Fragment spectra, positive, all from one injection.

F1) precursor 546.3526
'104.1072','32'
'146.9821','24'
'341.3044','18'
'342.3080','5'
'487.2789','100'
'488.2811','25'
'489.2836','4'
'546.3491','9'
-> [M+Na]+ of LPC 18:0, C26H54NO7P; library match, given at the level the spectrum supports. The spectrum gives chain length, not branching or attachment site. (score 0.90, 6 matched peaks). RT = 257 s.
Annotated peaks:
- 104.1072 C5H14NO+
- 146.9821 C2H5NaO4P+
- 341.3044 C21H41O3+
- 487.2789 C23H45NaO7P+
- 546.3491 precursor

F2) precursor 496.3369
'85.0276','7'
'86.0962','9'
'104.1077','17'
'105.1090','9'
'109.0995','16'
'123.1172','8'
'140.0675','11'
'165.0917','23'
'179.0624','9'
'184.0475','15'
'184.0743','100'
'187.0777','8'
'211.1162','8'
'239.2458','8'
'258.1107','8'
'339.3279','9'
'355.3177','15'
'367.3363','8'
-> The ion is C24H51NO7P+. RT = 282 s.
Annotated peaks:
- 85.0276 C4H5O2+
- 86.0962 C5H12N+
- 104.1077 C5H14NO+
- 123.1172 C9H15+
- 165.0917 C10H13O2+
- 184.0743 C5H15NO4P+
- 258.1107 C8H21NO6P+
- 339.3279 C22H43O2+

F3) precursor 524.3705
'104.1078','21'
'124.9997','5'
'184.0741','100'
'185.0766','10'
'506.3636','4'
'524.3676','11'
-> lysophosphatidylcholine; LPC 18:0; C26H54NO7P; [M+H]+. The spectrum gives chain length, not branching or attachment site. RT = 284 s.
Annotated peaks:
- 104.1078 C5H14NO+
- 124.9997 C2H6O4P+
- 184.0741 C5H15NO4P+
- 506.3636 C26H53NO6P+
- 524.3676 precursor

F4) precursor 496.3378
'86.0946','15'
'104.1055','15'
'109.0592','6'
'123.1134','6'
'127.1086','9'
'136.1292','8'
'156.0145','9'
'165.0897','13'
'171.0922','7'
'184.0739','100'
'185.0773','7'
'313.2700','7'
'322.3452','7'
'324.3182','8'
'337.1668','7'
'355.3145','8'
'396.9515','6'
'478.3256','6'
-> The ion is C24H51NO7P+. RT = 288 s.
Annotated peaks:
- 184.0739 C5H15NO4P+
- 322.3452 C22H44N+

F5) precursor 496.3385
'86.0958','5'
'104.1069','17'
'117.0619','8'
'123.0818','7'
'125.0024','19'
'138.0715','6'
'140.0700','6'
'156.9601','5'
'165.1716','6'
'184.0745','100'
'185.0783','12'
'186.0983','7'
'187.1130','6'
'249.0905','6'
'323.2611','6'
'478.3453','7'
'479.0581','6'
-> Level 3: LPC 16:0 | C24H50NO7P | [M+H]+. RT = 290 s.
Annotated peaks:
- 86.0958 C5H12N+
- 104.1069 C5H14NO+
- 123.0818 C8H11O+
- 140.0700 C7H10NO2+
- 184.0745 C5H15NO4P+
- 187.1130 C13H15O+

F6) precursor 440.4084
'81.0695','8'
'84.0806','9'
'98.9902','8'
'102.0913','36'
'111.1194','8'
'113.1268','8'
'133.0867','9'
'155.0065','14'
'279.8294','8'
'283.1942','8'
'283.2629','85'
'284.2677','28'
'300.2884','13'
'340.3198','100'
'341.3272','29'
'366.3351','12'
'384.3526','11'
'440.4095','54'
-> C27H54NO3+; most likely C27H53NO3 as [M+H]+. No structure assigned. RT = 300 s.
Annotated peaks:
- 81.0695 C6H9+
- 84.0806 C5H10N+
- 102.0913 C5H12NO+
- 283.2629 C18H35O2+
- 300.2884 C18H38NO2+
- 340.3198 C21H42NO2+
- 366.3351 C23H44NO2+
- 440.4095 precursor
Structure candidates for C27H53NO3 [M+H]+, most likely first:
- CCCCCCCCCCCCCCCC(=O)OCCN1C(C)(C)CC(O)CC1(C)C (in silico) 21%
- none of these 79%

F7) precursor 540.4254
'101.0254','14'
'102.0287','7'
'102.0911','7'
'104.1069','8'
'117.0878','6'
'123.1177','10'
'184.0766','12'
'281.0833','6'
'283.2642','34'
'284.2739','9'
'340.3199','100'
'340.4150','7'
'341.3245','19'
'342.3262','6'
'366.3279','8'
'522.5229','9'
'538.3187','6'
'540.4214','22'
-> The ion is C31H58NO6+. RT = 312 s.
Annotated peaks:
- 102.0911 C5H12NO+
- 104.1069 C5H14NO+
- 123.1177 C9H15+
- 184.0766 C12H10NO+
- 283.2642 C18H35O2+
- 340.3199 C21H42NO2+
- 540.4214 precursor

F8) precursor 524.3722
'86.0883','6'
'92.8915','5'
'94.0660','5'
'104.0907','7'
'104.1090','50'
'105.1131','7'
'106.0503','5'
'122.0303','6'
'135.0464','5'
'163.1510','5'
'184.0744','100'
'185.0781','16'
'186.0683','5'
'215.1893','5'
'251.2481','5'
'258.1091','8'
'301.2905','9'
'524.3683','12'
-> The ion is C26H55NO7P+. RT = 321 s.
Annotated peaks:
- 94.0660 C6H8N+
- 106.0503 C3H8NO3+
- 184.0744 C5H15NO4P+
- 258.1091 C8H21NO6P+
- 524.3683 precursor

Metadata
Species: Mus musculus
MS platform: impact
Study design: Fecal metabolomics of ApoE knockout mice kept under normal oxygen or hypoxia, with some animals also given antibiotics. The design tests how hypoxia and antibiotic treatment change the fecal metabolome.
Genotype: ApoE knockout
Material: feces
Title: ApoE-Knockout Mice Hypoxia Antibiotics
Tags: Fecal, Mouse, Hypoxia
MassIVE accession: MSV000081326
